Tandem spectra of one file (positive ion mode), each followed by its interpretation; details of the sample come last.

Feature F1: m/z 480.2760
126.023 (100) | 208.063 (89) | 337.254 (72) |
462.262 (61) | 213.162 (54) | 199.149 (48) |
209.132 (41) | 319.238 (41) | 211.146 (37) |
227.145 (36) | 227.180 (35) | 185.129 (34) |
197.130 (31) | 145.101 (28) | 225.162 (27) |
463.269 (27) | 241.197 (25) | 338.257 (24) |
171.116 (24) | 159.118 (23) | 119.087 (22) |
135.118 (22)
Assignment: Ion formula C26H42NO5S+; adduct and structure open. Class: Steroids and steroid derivatives. Retention 236 s.
Peaks: 119.087 C6H15S+ | 126.023 C2H8NO3S+ | 145.101 C11H13+ | 159.118 C12H15+ | 171.116 C13H15+ | 197.130 C15H17+ | 199.149 C15H19+ | 208.063 C7H14NO4S+ | 209.132 C16H17+ | 213.162 C16H21+ | 225.162 C17H21+ | 227.145 C13H23OS+ | 227.180 C17H23+

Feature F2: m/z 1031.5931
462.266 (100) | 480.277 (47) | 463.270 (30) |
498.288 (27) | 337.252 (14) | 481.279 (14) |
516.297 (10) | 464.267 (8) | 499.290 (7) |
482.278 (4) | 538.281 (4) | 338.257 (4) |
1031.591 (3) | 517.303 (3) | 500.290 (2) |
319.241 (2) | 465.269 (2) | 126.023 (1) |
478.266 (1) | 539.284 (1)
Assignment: Ion formula C52H91N2O14S2+; adduct and structure open. Class: Steroids and steroid derivatives. Retention 257 s.
Possible structures for C26H45NO7S [2M+H]+ (probability): Taurocholic acid, CC(CCC(=O)NCCS(=O)(=O)O)C1CCC2C3C(O)CC4CC(O)CCC4(C)C3CC(O)C12C, p=0.30 | CC1CC(O)CC2CC(O)C3C(CC(O)C4(C)C(C(C)CCC(=O)NCCS(=O)(=O)O)CCC34)C12, p=0.03 | not listed, p=0.67

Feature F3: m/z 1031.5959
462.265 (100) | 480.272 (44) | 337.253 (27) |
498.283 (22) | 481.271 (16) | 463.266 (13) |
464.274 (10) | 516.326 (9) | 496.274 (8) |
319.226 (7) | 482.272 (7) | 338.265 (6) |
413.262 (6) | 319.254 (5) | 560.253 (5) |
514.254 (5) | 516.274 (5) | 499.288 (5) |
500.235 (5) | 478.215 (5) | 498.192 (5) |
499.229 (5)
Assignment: Ion formula C52H91N2O14S2+; adduct and structure open. Class: Steroids and steroid derivatives. Retention 234 s.
Possible structures for C26H45NO7S [2M+H]+ (probability): Taurocholic acid, CC(CCC(=O)NCCS(=O)(=O)O)C1CCC2C3C(O)CC4CC(O)CCC4(C)C3CC(O)C12C, p=0.30 | CC1CC(O)CC2CC(O)C3C(CC(O)C4(C)C(C(C)CCC(=O)NCCS(=O)(=O)O)CCC34)C12, p=0.03 | not listed, p=0.67

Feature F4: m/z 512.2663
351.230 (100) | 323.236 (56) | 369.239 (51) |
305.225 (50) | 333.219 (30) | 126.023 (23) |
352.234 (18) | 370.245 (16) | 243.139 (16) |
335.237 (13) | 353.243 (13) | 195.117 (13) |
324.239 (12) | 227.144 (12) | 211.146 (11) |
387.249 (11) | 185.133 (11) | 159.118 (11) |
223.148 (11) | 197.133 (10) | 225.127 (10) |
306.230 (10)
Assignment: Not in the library, but it fragments like a known compound (CC(CCC(=O)NCCS(=O)(=O)O)C1CCC2C3C(=O)CC4CC(=O)CCC4(C)C3CC(=O)C12C) offset by +2.0157 = +H2. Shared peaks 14, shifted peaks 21. Likely C26H41NO7S, observed as [M+H]+. Reads as two more hydrogens (a reduced form). The scaffold is a hypothesis. Retention 227 s.
Peaks: 159.118 C12H15+ | 185.133 C14H17+ | 195.117 C15H15+ | 197.133 C15H17+ | 211.146 C16H19+ | 223.148 C17H19+ | 225.127 C16H17O+ | 305.225 C23H29+ | 323.236 C23H31O+ | 333.219 C24H29O+ | 351.230 C24H31O2+ | 369.239 C24H33O3+ | 387.249 C24H35O4+

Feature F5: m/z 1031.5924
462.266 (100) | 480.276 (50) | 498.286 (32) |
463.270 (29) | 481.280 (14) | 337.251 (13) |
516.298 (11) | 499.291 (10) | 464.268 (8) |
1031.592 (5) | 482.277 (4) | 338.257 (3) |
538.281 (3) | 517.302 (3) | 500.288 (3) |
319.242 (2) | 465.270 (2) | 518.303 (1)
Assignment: Ion formula C52H91N2O14S2+; adduct and structure open. Class: Steroids and steroid derivatives. Retention 256 s.

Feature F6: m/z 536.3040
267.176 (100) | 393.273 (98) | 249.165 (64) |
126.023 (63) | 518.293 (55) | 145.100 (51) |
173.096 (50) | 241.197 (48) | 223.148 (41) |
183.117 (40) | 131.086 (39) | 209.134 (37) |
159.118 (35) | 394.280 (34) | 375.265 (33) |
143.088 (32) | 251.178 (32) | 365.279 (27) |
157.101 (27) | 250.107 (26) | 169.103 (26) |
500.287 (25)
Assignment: Ion formula C29H46NO6S+; adduct and structure open. Class: Steroids and steroid derivatives. Retention 300 s.
Peaks: 131.086 C10H11+ | 143.088 C8H15S+ | 145.100 C11H13+ | 157.101 C12H13+ | 159.118 C12H15+ | 169.103 C10H17S+ | 173.096 C12H13O+ | 183.117 C14H15+ | 209.134 C13H21S+ | 223.148 C17H19+ | 241.197 C15H29S+ | 250.107 C13H16NO4+ | 251.178 C19H23+ | 375.265 C27H35O+ | 394.280 C23H40NO2S+ | 500.287 C29H42NO4S+ | 518.293 C29H44NO5S+

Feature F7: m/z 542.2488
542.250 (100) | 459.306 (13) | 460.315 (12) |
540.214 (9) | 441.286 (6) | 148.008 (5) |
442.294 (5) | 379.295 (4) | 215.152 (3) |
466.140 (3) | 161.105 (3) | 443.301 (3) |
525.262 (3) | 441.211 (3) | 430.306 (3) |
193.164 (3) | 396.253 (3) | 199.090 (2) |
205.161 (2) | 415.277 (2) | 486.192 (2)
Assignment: Not annotated. Retention 273 s.

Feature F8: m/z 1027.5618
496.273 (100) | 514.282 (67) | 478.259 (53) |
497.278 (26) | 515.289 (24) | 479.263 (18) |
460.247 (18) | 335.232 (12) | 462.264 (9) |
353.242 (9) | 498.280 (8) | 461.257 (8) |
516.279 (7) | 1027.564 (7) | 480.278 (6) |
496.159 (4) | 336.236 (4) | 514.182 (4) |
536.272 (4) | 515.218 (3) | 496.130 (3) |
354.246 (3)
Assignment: Ion formula C52H87N2O14S2+; adduct and structure open. Class: Steroids and steroid derivatives. Retention 242 s.
Peaks: 335.232 C19H31N2O3+ | 353.242 C19H33N2O4+ | 1027.564 C52H87N2O14S2+ precursor

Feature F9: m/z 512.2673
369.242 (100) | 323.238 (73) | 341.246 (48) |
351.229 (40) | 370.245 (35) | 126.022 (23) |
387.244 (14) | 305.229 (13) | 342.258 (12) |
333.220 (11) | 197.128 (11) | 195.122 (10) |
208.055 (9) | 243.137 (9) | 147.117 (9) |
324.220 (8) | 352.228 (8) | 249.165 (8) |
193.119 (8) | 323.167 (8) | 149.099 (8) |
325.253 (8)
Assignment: Ion C26H42NO7S+, likely [M+H]+ of C26H41NO7S; structure open. Class: Steroids and steroid derivatives. Retention 212 s.
Peaks: 126.022 C2H8NO3S+ | 147.117 C11H15+ | 149.099 C7H17OS+ | 195.122 C8H19O5+ | 243.137 C16H19O2+ | 323.167 C18H27O3S+ | 324.220 C15H34NO4S+ | 333.220 C24H29O+ | 341.246 C23H33O2+ | 351.229 C24H31O2+ | 369.242 C24H33O3+

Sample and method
Source given for the study: animalia
Instrument: maXis
Preparation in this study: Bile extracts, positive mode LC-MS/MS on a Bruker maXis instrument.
Material: bile
Method: positive mode LC-MS/MS, maXis
Data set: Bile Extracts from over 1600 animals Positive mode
